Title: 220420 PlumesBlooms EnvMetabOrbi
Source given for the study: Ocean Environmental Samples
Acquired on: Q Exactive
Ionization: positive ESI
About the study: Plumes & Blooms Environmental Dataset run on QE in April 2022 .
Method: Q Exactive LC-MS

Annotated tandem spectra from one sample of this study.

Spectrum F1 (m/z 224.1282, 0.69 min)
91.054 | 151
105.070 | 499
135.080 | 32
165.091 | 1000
Ion formula C12H18NO3+; adduct and structure open.

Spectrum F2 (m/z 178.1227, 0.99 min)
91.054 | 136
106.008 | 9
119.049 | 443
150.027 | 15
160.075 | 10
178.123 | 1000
Ion formula C11H16NO+; adduct and structure open.
Chance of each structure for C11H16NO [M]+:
trimethyl(phenacyl)azanium, C[N+](C)(C)CC(=O)c1ccccc1: 0.51
other: 0.49

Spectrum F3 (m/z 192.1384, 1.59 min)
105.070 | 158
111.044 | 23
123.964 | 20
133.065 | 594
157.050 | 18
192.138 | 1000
Ion formula C12H18NO+; adduct and structure open.
Chance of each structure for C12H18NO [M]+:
trimethyl-[2-(4-methylphenyl)-2-oxoethyl]azanium, Cc1ccc(C(=O)C[N+](C)(C)C)cc1: 0.39
other: 0.61

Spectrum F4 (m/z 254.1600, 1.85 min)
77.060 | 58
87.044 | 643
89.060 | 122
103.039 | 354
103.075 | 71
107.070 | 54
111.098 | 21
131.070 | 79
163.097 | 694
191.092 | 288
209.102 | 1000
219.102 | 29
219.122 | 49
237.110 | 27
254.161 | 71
Ion formula C10H24NO6+; adduct and structure open.

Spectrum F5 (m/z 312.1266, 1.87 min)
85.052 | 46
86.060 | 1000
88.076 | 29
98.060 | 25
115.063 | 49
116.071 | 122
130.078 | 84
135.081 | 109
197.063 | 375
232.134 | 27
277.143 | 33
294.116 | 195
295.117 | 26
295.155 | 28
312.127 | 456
Ion C15H22NO4S+, likely [M+H]+ of C15H21NO4S; structure open.

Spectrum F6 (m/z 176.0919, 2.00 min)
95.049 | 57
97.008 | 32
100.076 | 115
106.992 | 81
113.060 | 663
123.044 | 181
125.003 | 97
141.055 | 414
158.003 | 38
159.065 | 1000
Ion C7H14NO4+, likely [M+NH4]+ of C7H10O4; structure open.

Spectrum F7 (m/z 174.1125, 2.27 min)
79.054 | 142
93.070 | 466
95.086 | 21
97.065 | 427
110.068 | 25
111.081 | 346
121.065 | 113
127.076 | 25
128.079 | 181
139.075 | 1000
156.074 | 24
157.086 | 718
Ion C8H16NO3+, likely [M+NH4]+ of C8H12O3; structure open.

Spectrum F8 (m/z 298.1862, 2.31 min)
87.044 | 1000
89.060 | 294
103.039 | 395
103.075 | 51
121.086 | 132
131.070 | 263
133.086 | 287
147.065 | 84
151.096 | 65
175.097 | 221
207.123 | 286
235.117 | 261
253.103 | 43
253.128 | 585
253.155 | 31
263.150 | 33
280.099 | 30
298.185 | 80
Ion C12H28NO7+, likely [M+NH4]+ of C12H24O7; structure open. Likely class: Carboxylic acids and derivatives.
Chance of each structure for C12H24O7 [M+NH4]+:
CCOC(=O)COCCOCCOCCOCCO: 0.48
other: 0.52

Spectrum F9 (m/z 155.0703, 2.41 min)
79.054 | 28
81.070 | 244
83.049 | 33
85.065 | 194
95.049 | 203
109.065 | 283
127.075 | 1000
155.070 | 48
Ion formula C8H11O3+; adduct and structure open.

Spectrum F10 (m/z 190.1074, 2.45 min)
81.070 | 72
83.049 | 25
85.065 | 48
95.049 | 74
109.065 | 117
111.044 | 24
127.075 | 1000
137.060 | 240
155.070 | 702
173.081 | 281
Ion formula C8H16NO4+; adduct and structure open.

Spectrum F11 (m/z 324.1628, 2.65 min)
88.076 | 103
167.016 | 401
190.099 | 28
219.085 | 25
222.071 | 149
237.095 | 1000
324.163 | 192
Ion formula probably C17H26NO3S+.
Chance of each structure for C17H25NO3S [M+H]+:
CS(=O)c1ccc(C(=O)CCC(C)(C)N2CCOCC2)cc1 (in silico): 0.14
other: 0.86

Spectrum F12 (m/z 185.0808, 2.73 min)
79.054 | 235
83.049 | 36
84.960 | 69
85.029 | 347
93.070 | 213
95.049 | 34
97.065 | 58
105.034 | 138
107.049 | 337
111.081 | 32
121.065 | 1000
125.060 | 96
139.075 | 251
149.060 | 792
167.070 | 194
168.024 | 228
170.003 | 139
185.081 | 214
Ion formula C9H13O4+; adduct and structure open.
